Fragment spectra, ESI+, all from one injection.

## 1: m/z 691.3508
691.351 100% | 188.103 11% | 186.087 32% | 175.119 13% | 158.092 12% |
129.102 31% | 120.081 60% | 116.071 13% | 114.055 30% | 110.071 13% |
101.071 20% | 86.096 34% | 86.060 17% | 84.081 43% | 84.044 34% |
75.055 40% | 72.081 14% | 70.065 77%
Ion C30H47N10O9+, likely [M+H]+ of C30H46N10O9; structure open. Likely class: Polypeptides. (p = 0.93). RT = 3.7 min.
Assigned peaks: 70.065 C4H8N+; 72.081 C4H10N+; 75.055 C2H7N2O+; 84.044 C4H6NO+; 84.081 C5H10N+; 86.060 C4H8NO+; 86.096 C5H12N+; 101.071 C4H9N2O+; 110.071 C5H8N3+; 114.055 C5H8NO2+; 116.071 C5H10NO2+; 120.081 C8H10N+; 129.102 C6H13N2O+; 158.092 C6H12N3O2+; 175.119 C6H15N4O2+; 186.087 C7H12N3O3+; 188.103 C7H14N3O3+; 691.351 C30H47N10O9+ (precursor)
Candidates for C30H46N10O9 [M+H]+, with the chance of each: 0.22 CC(=O)NC(C)C(=O)NCC(=O)NC(CCC(N)=O)C(=O)NC(C)C(=O)NC(Cc1ccccc1)C(=O)NC(CCCNC(=N)N)C(=O)O (in silico); 0.78 not listed

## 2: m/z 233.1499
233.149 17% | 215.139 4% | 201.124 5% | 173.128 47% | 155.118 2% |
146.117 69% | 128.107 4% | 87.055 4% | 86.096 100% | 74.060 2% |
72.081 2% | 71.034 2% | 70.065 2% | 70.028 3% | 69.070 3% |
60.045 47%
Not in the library, but it fragments like Ser-Ile (CCC(C)C(NC(=O)C(N)CO)C(=O)O) offset by +14.0157 = +CH2. That gives C10H20N2O4 ([M+H]+). Most simply one more CH2 (methylated form or homolog), position undetermined. The formula is firmer than the structure. RT = 3.7 min.
Assigned peaks: 60.045 C2H6NO+; 69.070 C5H9+; 70.065 C4H8N+; 72.081 C4H10N+; 74.060 C3H8NO+; 86.096 C5H12N+; 87.055 C3H7N2O+; 128.107 C7H14NO+; 146.117 C7H16NO2+ (loss of C3H5NO2); 155.118 C8H15N2O+ (loss of C2H6O3); 173.128 C8H17N2O2+ (loss of C2H4O2); 201.124 C9H17N2O3+ (loss of CH4O); 215.139 C10H19N2O3+ (loss of H2O); 233.149 C10H21N2O4+ (precursor)

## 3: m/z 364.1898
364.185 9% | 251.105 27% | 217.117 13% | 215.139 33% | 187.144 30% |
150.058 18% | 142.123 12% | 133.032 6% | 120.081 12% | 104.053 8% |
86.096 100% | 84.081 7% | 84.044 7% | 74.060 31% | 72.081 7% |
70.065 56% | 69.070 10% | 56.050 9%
Ion C15H30N3O5S+, likely [M+H]+ of C15H29N3O5S; structure open. (p = 0.96). RT = 3.7 min.
Assigned peaks: 56.050 C3H6N+; 69.070 C5H9+; 70.065 C4H8N+; 72.081 C4H10N+; 74.060 C3H8NO+; 84.044 C4H6NO+; 84.081 C5H10N+; 86.096 C5H12N+; 104.053 C4H10NS+; 120.081 C8H10N+; 133.032 C5H9O2S+; 142.123 C8H16NO+; 150.058 C5H12NO2S+; 187.144 C9H19N2O2+; 215.139 C10H19N2O3+; 251.105 C9H19N2O4S+; 364.185 C15H30N3O5S+ (precursor)

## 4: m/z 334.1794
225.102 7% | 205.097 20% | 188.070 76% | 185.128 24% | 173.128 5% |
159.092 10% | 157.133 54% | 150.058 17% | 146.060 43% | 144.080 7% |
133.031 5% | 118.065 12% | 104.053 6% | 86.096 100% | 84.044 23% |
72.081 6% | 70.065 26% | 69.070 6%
Ion C14H28N3O4S+, likely [M+H]+ of C14H27N3O4S; structure open. (p = 0.97). RT = 3.7 min.
Assigned peaks: 69.070 C5H9+; 70.065 C4H8N+; 72.081 C4H10N+; 84.044 C4H6NO+; 86.096 C5H12N+; 104.053 C4H10NS+; 118.065 C8H8N+; 133.031 C5H9O2S+; 144.080 C10H10N+; 146.060 C9H8NO+; 150.058 C5H12NO2S+; 157.133 C8H17N2O+; 159.092 C10H11N2+; 173.128 C8H17N2O2+; 185.128 C9H17N2O2+; 205.097 C11H13N2O2+
Candidates for C14H27N3O4S [M+H]+, with the chance of each: 0.47 Ala-Ile-Met, CCC(C)C(NC(=O)C(C)N)C(=O)NC(CCSC)C(=O)O; 0.53 not listed

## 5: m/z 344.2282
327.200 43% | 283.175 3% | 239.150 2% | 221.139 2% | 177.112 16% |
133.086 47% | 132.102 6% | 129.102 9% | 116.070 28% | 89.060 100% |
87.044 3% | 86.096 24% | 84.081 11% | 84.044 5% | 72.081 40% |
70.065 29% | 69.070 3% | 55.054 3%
The ion is C14H34NO8+. Likely class: Organooxygen compounds. (p = 1.00). RT = 3.7 min.
Assigned peaks: 89.060 C4H9O2+; 133.086 C6H13O3+; 177.112 C8H17O4+; 327.200 C14H31O8+ (loss of NH3)

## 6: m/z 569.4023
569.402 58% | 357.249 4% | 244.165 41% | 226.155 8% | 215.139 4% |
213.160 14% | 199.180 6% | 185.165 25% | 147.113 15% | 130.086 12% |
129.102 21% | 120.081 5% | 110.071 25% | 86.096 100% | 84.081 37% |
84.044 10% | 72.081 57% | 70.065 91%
Ion C28H53N6O6+, likely [M+H]+ of C28H52N6O6; structure open. Likely class: Polypeptides. (p = 0.99). RT = 3.8 min.
Assigned peaks: 70.065 C4H8N+; 72.081 C4H10N+; 84.044 C4H6NO+; 84.081 C5H10N+; 86.096 C5H12N+; 110.071 C5H8N3+; 120.081 C8H10N+; 129.102 C6H13N2O+; 130.086 C6H12NO2+; 147.113 C6H15N2O2+; 185.165 C10H21N2O+; 199.180 C11H23N2O+; 213.160 C11H21N2O2+; 215.139 C10H19N2O3+; 226.155 C11H20N3O2+; 244.165 C11H22N3O3+; 357.249 C17H33N4O4+; 569.402 C28H53N6O6+ (precursor)

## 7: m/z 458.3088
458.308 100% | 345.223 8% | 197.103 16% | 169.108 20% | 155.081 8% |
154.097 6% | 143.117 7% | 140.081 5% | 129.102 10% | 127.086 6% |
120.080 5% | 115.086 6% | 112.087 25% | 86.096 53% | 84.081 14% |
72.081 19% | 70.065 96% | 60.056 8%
Ion C20H40N7O5+, likely [M+H]+ of C20H39N7O5; structure open. (p = 0.94). RT = 3.8 min.
Assigned peaks: 70.065 C4H8N+; 72.081 C4H10N+; 84.081 C5H10N+; 86.096 C5H12N+; 112.087 C5H10N3+; 115.086 C5H11N2O+; 120.080 C8H10N+; 127.086 C6H11N2O+; 129.102 C6H13N2O+; 140.081 C6H10N3O+; 143.117 C7H15N2O+; 154.097 C7H12N3O+; 155.081 C7H11N2O2+; 169.108 C7H13N4O+; 197.103 C8H13N4O2+; 345.223 C14H29N6O4+; 458.308 C20H40N7O5+ (precursor)

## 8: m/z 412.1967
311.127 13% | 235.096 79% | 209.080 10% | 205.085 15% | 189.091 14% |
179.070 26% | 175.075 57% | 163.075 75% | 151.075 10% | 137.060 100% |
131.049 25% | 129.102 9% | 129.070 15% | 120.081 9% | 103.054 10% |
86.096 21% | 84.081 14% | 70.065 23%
The ion is C20H30NO8+. (p = 0.96). RT = 3.8 min.
Assigned peaks: 103.054 C8H7+; 129.070 C10H9+; 131.049 C9H7O+; 137.060 C8H9O2+; 151.075 C9H11O2+; 163.075 C10H11O2+; 175.075 C11H11O2+; 179.070 C10H11O3+; 189.091 C12H13O2+; 205.085 C12H13O3+; 209.080 C11H13O4+; 235.096 C13H15O4+; 311.127 C19H19O4+

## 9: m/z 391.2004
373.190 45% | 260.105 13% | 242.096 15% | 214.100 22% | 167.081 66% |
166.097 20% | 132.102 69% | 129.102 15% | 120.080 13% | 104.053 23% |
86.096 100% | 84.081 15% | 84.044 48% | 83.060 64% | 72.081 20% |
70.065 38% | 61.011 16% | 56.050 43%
Ion C16H31N4O5S+, likely [M+H]+ of C16H30N4O5S; structure open. Likely class: Carboxylic acids and derivatives. (p = 1.00). RT = 3.8 min.
Assigned peaks: 56.050 C3H6N+; 61.011 C2H5S+; 70.065 C4H8N+; 72.081 C4H10N+; 83.060 C4H7N2+; 84.044 C4H6NO+; 84.081 C5H10N+; 86.096 C5H12N+; 104.053 C4H10NS+; 120.080 C8H10N+; 129.102 C6H13N2O+; 132.102 C6H14NO2+; 166.097 C8H12N3O+; 167.081 C8H11N2O2+; 214.100 C9H16N3OS+; 242.096 C10H16N3O2S+; 260.105 C10H18N3O3S+; 373.190 C16H29N4O4S+ (loss of H2O)
Candidates for C16H30N4O5S [M+H]+, with the chance of each: 0.12 Gln-Met-Leu, CSCCC(NC(=O)C(N)CCC(N)=O)C(=O)NC(CC(C)C)C(=O)O; 0.88 not listed

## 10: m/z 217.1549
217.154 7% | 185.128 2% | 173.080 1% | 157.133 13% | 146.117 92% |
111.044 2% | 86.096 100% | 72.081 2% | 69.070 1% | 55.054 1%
Ion C10H21N2O3+, likely [M+H]+ of C10H20N2O3; structure open. Likely class: Carboxylic acids and derivatives. (p = 0.99). RT = 3.8 min.
Assigned peaks: 86.096 C5H12N+; 146.117 C7H16NO2+ (loss of C3H5NO); 157.133 C8H17N2O+ (loss of C2H4O2); 217.154 C10H21N2O3+ (precursor)

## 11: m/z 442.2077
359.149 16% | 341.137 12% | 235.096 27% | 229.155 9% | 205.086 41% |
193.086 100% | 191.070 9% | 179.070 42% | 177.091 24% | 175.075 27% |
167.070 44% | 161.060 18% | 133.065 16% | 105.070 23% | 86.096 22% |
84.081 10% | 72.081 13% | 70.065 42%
The ion is C21H32NO9+. (p = 0.99). RT = 3.8 min.
Assigned peaks: 105.070 C8H9+; 133.065 C9H9O+; 161.060 C10H9O2+; 167.070 C9H11O3+; 175.075 C11H11O2+; 177.091 C11H13O2+; 179.070 C10H11O3+; 191.070 C11H11O3+; 193.086 C11H13O3+; 205.086 C12H13O3+; 235.096 C13H15O4+; 341.137 C20H21O5+; 359.149 C20H23O6+ (loss of CH9NO3)

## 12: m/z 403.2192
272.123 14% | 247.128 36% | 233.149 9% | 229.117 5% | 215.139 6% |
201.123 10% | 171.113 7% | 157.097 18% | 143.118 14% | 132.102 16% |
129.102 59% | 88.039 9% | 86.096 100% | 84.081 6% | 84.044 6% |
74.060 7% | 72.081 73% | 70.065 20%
Ion C17H31N4O7+, likely [M+H]+ of C17H30N4O7; structure open. Likely class: Polypeptides. (p = 0.99). RT = 3.9 min.
Assigned peaks: 70.065 C4H8N+; 72.081 C4H10N+; 74.060 C3H8NO+; 84.044 C4H6NO+; 84.081 C5H10N+; 86.096 C5H12N+; 88.039 C3H6NO2+; 129.102 C6H13N2O+; 132.102 C6H14NO2+; 143.118 C7H15N2O+; 157.097 C7H13N2O2+; 171.113 C8H15N2O2+; 201.123 C9H17N2O3+; 215.139 C10H19N2O3+; 229.117 C10H17N2O4+; 233.149 C10H21N2O4+; 247.128 C10H19N2O5+; 272.123 C11H18N3O5+

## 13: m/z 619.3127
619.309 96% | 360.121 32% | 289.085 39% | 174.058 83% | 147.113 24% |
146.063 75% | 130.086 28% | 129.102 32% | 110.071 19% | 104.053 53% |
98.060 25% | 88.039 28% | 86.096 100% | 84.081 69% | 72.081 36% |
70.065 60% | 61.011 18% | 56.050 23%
Ion C26H47N6O9S+, likely [M+H]+ of C26H46N6O9S; structure open. Likely class: Polypeptides. (p = 0.98). RT = 4.0 min.
Assigned peaks: 56.050 C3H6N+; 61.011 C2H5S+; 70.065 C4H8N+; 72.081 C4H10N+; 84.081 C5H10N+; 86.096 C5H12N+; 88.039 C3H6NO2+; 98.060 C5H8NO+; 104.053 C4H10NS+; 110.071 C5H8N3+; 129.102 C6H13N2O+; 130.086 C6H12NO2+; 146.063 C6H12NOS+; 147.113 C6H15N2O2+; 174.058 C7H12NO2S+; 360.121 C14H22N3O6S+; 619.309 C26H47N6O9S+ (precursor)
Candidates for C26H46N6O9S [M+H]+, with the chance of each: 0.15 CCC(C)C(NC(=O)C(C)NC(=O)C(CC(=O)O)NC(=O)C(CCSC)NC(C)=O)C(=O)NC(CCCCN)C(=O)O (in silico); 0.85 not listed

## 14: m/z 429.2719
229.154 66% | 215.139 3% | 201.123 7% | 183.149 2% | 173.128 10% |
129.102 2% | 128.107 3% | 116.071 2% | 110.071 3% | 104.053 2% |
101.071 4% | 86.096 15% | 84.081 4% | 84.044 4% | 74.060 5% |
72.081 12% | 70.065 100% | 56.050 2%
Ion C20H37N4O6+, likely [M+H]+ of C20H36N4O6; structure open. (p = 0.99). RT = 4.0 min.
Assigned peaks: 70.065 C4H8N+; 72.081 C4H10N+; 74.060 C3H8NO+; 84.081 C5H10N+; 86.096 C5H12N+; 101.071 C4H9N2O+; 173.128 C8H17N2O2+; 201.123 C9H17N2O3+; 229.154 C11H21N2O3+
Candidates for C20H36N4O6 [M+H]+, with the chance of each: 0.09 CCC(C)C(NC(=O)C1CCCN1C(=O)C(NC(=O)C(N)C(C)O)C(C)C)C(=O)O (in silico); 0.03 CC(C)CC(NC(=O)C1CCCN1C(=O)C(NC(=O)C(N)C(C)O)C(C)C)C(=O)O (in silico); 0.88 not listed

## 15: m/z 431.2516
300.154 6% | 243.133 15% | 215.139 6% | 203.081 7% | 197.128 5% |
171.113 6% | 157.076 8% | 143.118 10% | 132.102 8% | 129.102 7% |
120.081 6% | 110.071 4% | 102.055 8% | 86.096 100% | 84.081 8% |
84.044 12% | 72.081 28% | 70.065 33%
Ion C19H35N4O7+, likely [M+H]+ of C19H34N4O7; structure open. Likely class: Polypeptides. (p = 0.96). RT = 4.0 min.
Assigned peaks: 70.065 C4H8N+; 72.081 C4H10N+; 84.044 C4H6NO+; 84.081 C5H10N+; 86.096 C5H12N+; 102.055 C4H8NO2+; 120.081 C8H10N+; 129.102 C6H13N2O+; 132.102 C6H14NO2+; 143.118 C7H15N2O+; 157.076 C10H9N2+; 171.113 C8H15N2O2+; 197.128 C10H17N2O2+; 203.081 C11H11N2O2+; 215.139 C10H19N2O3+; 243.133 C11H19N2O4+; 300.154 C13H22N3O5+

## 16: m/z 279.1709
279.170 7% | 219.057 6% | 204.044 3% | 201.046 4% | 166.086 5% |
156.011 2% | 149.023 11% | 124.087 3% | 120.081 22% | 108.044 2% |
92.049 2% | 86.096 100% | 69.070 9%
Ion C15H23N2O3+, likely [M+H]+ of C15H22N2O3; structure open. Likely class: Carboxylic acids and derivatives. (p = 0.99). RT = 4.0 min.
Assigned peaks: 69.070 C5H9+; 86.096 C5H12N+; 120.081 C8H10N+; 149.023 C8H5O3+; 166.086 C9H12NO2+; 279.170 C15H23N2O3+ (precursor)
Candidates for C15H22N2O3 [M+H]+, with the chance of each: 0.17 H-Ile-Phe, CCC(C)C(N)C(=O)NC(Cc1ccccc1)C(=O)O; 0.06 H-Leu-Phe-OH, CC(C)CC(N)C(=O)NC(Cc1ccccc1)C(=O)O; 0.77 not listed

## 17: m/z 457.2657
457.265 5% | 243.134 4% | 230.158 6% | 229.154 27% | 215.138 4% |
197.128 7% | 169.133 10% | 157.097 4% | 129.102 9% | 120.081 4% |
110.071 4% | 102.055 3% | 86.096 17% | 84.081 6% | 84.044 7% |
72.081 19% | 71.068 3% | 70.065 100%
The ion is C21H37N4O7+. (p = 0.98). RT = 4.0 min.
Assigned peaks: 70.065 C4H8N+; 72.081 C4H10N+; 84.044 C4H6NO+; 84.081 C5H10N+; 86.096 C5H12N+; 110.071 C5H8N3+; 129.102 C6H13N2O+; 157.097 C7H13N2O2+; 169.133 C9H17N2O+; 197.128 C10H17N2O2+; 229.154 C11H21N2O3+; 457.265 C21H37N4O7+ (precursor)

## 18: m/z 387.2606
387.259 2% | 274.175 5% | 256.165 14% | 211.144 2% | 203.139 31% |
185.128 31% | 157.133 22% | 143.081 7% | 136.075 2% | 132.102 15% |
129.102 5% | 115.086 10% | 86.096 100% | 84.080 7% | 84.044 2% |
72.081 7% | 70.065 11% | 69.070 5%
Ion C18H35N4O5+, likely [M+H]+ of C18H34N4O5; structure open. Likely class: Polypeptides. (p = 0.96). RT = 4.0 min.
Assigned peaks: 69.070 C5H9+; 70.065 C4H8N+; 72.081 C4H10N+; 84.080 C5H10N+; 86.096 C5H12N+; 115.086 C5H11N2O+; 129.102 C6H13N2O+; 132.102 C6H14NO2+; 143.081 C6H11N2O2+; 157.133 C8H17N2O+; 185.128 C9H17N2O2+; 203.139 C9H19N2O3+; 256.165 C12H22N3O3+; 274.175 C12H24N3O4+; 387.259 C18H35N4O5+ (precursor)
Candidates for C18H34N4O5 [M+H]+, with the chance of each: 0.05 CCC(C)C(N)C(=O)NC(C)C(=O)NC(C)C(=O)NC(C(=O)O)C(C)CC; 0.04 CC(C)CC(N)C(=O)NC(C)C(=O)NC(C)C(=O)NC(CC(C)C)C(=O)O (in silico); 0.04 CC(C)CC(NC(=O)C(C)NC(=O)C(CC(C)C)NC(=O)C(C)N)C(=O)O; 0.87 not listed

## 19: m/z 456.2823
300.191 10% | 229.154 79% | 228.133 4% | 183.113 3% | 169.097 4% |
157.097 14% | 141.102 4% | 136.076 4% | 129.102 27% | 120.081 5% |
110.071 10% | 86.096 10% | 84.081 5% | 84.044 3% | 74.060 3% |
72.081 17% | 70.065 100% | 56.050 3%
Ion C21H38N5O6+, likely [M+H]+ of C21H37N5O6; structure open. Likely class: Polypeptides. (p = 0.94). RT = 4.0 min.
Assigned peaks: 70.065 C4H8N+; 72.081 C4H10N+; 84.081 C5H10N+; 86.096 C5H12N+; 110.071 C5H8N3+; 120.081 C8H10N+; 129.102 C6H13N2O+; 141.102 C7H13N2O+; 157.097 C7H13N2O2+; 169.097 C8H13N2O2+; 228.133 C10H18N3O3+; 229.154 C11H21N2O3+; 300.191 C14H26N3O4+

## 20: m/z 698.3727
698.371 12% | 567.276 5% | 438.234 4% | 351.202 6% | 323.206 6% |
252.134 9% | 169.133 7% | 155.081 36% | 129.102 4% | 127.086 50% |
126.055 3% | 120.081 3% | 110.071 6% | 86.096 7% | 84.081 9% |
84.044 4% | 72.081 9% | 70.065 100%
Ion C31H52N7O11+, likely [M+H]+ of C31H51N7O11; structure open. Likely class: Polypeptides. (p = 0.91). RT = 4.0 min.
Assigned peaks: 70.065 C4H8N+; 72.081 C4H10N+; 84.081 C5H10N+; 86.096 C5H12N+; 110.071 C5H8N3+; 127.086 C6H11N2O+; 129.102 C6H13N2O+; 155.081 C7H11N2O2+; 169.133 C9H17N2O+; 252.134 C12H18N3O3+; 567.276 C25H39N6O9+; 698.371 C31H52N7O11+ (precursor)
Candidates for C31H51N7O11 [M+H]+, with the chance of each: 0.07 CCC(C)C(NC(=O)C(CCC(=O)O)NC(=O)C(CO)NC(=O)C(NC(=O)C1CCCN1C(=O)C1CCCN1C(=O)CN)C(C)C)C(=O)O (in silico); 0.06 CC(C)CC(NC(=O)C(CCC(=O)O)NC(=O)C(CO)NC(=O)C(NC(=O)C1CCCN1C(=O)C1CCCN1C(=O)CN)C(C)C)C(=O)O (in silico); 0.87 not listed

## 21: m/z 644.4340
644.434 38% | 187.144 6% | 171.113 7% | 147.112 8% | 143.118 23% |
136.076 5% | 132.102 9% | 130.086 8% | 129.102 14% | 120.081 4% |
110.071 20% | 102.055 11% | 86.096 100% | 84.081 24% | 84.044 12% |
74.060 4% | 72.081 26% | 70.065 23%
The ion is C30H58N7O8+. Likely class: Carboxylic acids and derivatives. (p = 0.97). RT = 4.1 min.
Assigned peaks: 70.065 C4H8N+; 72.081 C4H10N+; 74.060 C3H8NO+; 84.044 C4H6NO+; 84.081 C5H10N+; 86.096 C5H12N+; 102.055 C4H8NO2+; 110.071 C5H8N3+; 120.081 C8H10N+; 129.102 C6H13N2O+; 130.086 C6H12NO2+; 132.102 C6H14NO2+; 136.076 C8H10NO+; 143.118 C7H15N2O+; 147.112 C6H15N2O2+; 171.113 C8H15N2O2+; 187.144 C9H19N2O2+; 644.434 C30H58N7O8+ (precursor)

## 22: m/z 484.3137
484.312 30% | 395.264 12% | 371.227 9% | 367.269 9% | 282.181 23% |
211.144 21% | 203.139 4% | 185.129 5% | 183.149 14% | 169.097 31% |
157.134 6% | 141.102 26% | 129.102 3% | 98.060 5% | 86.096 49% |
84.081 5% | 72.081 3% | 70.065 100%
Ion C23H42N5O6+, likely [M+H]+ of C23H41N5O6; structure open. Likely class: Polypeptides. (p = 0.99). RT = 4.1 min.
Assigned peaks: 70.065 C4H8N+; 84.081 C5H10N+; 86.096 C5H12N+; 98.060 C5H8NO+; 141.102 C7H13N2O+; 157.134 C8H17N2O+; 169.097 C8H13N2O2+; 183.149 C10H19N2O+; 185.129 C9H17N2O2+; 211.144 C11H19N2O2+; 282.181 C14H24N3O3+; 367.269 C19H35N4O3+; 371.227 C17H31N4O5+; 395.264 C20H35N4O4+ (loss of C3H7NO2); 484.312 C23H42N5O6+ (precursor)
Candidates for C23H41N5O6 [M+H]+, with the chance of each: 0.09 CCC(C)C(N)C(=O)N1CCCC1C(=O)NC(C)C(=O)NC(C(=O)NC(C)C(=O)O)C(C)CC (in silico); 0.03 CCC(C)C(NC(=O)C(C)NC(=O)C1CCCN1C(=O)C(N)CC(C)C)C(=O)NC(C)C(=O)O (in silico); 0.88 not listed

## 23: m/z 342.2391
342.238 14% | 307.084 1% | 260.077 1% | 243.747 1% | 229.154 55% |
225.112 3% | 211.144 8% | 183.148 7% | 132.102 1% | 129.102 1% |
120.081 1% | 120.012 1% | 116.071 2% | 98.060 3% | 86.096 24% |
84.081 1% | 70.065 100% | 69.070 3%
diprotin A, C17H31N3O4, [M+H]+, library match (level 2). SMILES CCC(C)C(NC(=O)C1CCCN1C(=O)C(N)C(C)CC)C(=O)O No standard was run, so an isomer is possible. Compound class: Carboxylic acids and derivatives. RT = 4.1 min.
Assigned peaks: 69.070 C5H9+; 70.065 C4H8N+; 86.096 C5H12N+; 98.060 C5H8NO+; 116.071 C5H10NO2+; 132.102 C6H14NO2+; 183.148 C10H19N2O+; 211.144 C11H19N2O2+; 229.154 C11H21N2O3+; 342.238 C17H32N3O4+ (precursor)

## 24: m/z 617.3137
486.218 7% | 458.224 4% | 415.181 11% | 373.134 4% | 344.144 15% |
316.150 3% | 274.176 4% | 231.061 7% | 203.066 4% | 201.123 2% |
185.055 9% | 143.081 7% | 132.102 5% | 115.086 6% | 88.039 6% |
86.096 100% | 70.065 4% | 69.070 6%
Ion C26H45N6O11+, likely [M+H]+ of C26H44N6O11; structure open. (p = 0.98). RT = 4.1 min.
Assigned peaks: 69.070 C5H9+; 70.065 C4H8N+; 86.096 C5H12N+; 88.039 C3H6NO2+; 115.086 C5H11N2O+; 132.102 C6H14NO2+; 143.081 C6H11N2O2+; 185.055 C7H9N2O4+; 231.061 C8H11N2O6+; 344.144 C14H22N3O7+; 415.181 C17H27N4O8+; 486.218 C20H32N5O9+

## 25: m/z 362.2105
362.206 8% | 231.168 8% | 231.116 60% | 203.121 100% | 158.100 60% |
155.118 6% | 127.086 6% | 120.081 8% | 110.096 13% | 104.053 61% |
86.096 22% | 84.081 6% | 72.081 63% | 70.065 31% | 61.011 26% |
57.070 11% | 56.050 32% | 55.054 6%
Ion C16H32N3O4S+, likely [M+H]+ of C16H31N3O4S; structure open. (p = 1.00). RT = 4.2 min.
Assigned peaks: 55.054 C4H7+; 56.050 C3H6N+; 57.070 C4H9+; 61.011 C2H5S+; 70.065 C4H8N+; 72.081 C4H10N+; 84.081 C5H10N+; 86.096 C5H12N+; 104.053 C4H10NS+; 110.096 C7H12N+; 120.081 C8H10N+; 127.086 C6H11N2O+; 155.118 C8H15N2O+; 158.100 C8H16NS+; 203.121 C9H19N2OS+; 231.116 C10H19N2O2S+

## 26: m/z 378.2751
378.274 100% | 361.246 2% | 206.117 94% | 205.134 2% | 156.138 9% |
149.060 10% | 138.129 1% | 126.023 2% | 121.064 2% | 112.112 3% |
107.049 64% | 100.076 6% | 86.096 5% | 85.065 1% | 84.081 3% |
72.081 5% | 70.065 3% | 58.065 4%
Ion C21H36N3O3+, likely [M+H]+ of C21H35N3O3; structure open. Likely class: Phenols. (p = 0.83). RT = 4.2 min.
Assigned peaks: 72.081 C4H10N+; 86.096 C5H12N+; 100.076 C5H10NO+; 107.049 C7H7O+; 149.060 C9H9O2+; 156.138 C9H18NO+; 206.117 C12H16NO2+; 378.274 C21H36N3O3+ (precursor)
Candidates for C21H35N3O3 [M+H]+, with the chance of each: 0.14 CCCCC(=O)NCCCCNCCCNC(=O)CCc1ccc(O)cc1 (in silico); 0.86 not listed

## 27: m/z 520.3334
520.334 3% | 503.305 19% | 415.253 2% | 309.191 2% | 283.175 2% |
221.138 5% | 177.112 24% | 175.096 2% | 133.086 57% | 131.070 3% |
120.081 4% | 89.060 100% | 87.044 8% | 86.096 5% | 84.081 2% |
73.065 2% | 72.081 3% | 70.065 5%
The ion is C22H50NO12+. Likely class: Organooxygen compounds. (p = 0.98). RT = 4.2 min.
Assigned peaks: 87.044 C4H7O2+; 89.060 C4H9O2+; 133.086 C6H13O3+; 177.112 C8H17O4+; 221.138 C10H21O5+; 503.305 C22H47O12+ (loss of NH3); 520.334 C22H50NO12+ (precursor)

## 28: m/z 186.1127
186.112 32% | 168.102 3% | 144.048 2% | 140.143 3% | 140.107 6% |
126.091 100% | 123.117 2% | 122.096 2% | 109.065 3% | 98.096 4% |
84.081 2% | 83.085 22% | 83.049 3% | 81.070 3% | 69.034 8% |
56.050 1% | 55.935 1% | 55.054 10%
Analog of Levetiracetam acid (CCC(C(=O)O)N1CCCC1=O); mass difference +14.0157, +CH2. So [M+H]+ of C9H15NO3. Reads as one more CH2 (methylated form or homolog). The scaffold is a hypothesis. RT = 4.2 min.
Assigned peaks: 55.054 C4H7+; 56.050 C3H6N+; 69.034 C4H5O+; 83.049 C5H7O+; 83.085 C6H11+; 84.081 C5H10N+; 98.096 C6H12N+ (loss of C3H4O3); 126.091 C7H12NO+ (loss of C2H4O2); 140.107 C8H14NO+ (loss of CH2O2); 168.102 C9H14NO2+ (loss of H2O); 186.112 C9H16NO3+ (precursor)

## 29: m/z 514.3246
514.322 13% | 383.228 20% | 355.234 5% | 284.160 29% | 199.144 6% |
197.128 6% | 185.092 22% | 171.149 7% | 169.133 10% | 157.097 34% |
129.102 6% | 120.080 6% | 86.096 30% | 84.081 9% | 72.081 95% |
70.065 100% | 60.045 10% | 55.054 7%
Ion C24H44N5O7+, likely [M+H]+ of C24H43N5O7; structure open. Likely class: Polypeptides. (p = 0.97). RT = 4.2 min.
Assigned peaks: 55.054 C4H7+; 60.045 C2H6NO+; 70.065 C4H8N+; 72.081 C4H10N+; 84.081 C5H10N+; 86.096 C5H12N+; 120.080 C8H10N+; 129.102 C6H13N2O+; 157.097 C7H13N2O2+; 169.133 C9H17N2O+; 171.149 C9H19N2O+; 185.092 C8H13N2O3+; 197.128 C10H17N2O2+; 199.144 C10H19N2O2+; 284.160 C13H22N3O4+; 355.234 C17H31N4O4+; 383.228 C18H31N4O5+; 514.322 C24H44N5O7+ (precursor)
Candidates for C24H43N5O7 [M+H]+, with the chance of each: 0.08 CC(C)CC(NC(=O)C(NC(=O)C(NC(=O)C1CCCN1C(=O)C(N)CO)C(C)C)C(C)C)C(=O)O (in silico); 0.03 CCC(C)C(NC(=O)C(NC(=O)C(NC(=O)C1CCCN1C(=O)C(N)CO)C(C)C)C(C)C)C(=O)O (in silico); 0.89 not listed

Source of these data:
Source: Mus musculus
Instrument: Q Exactive
Study: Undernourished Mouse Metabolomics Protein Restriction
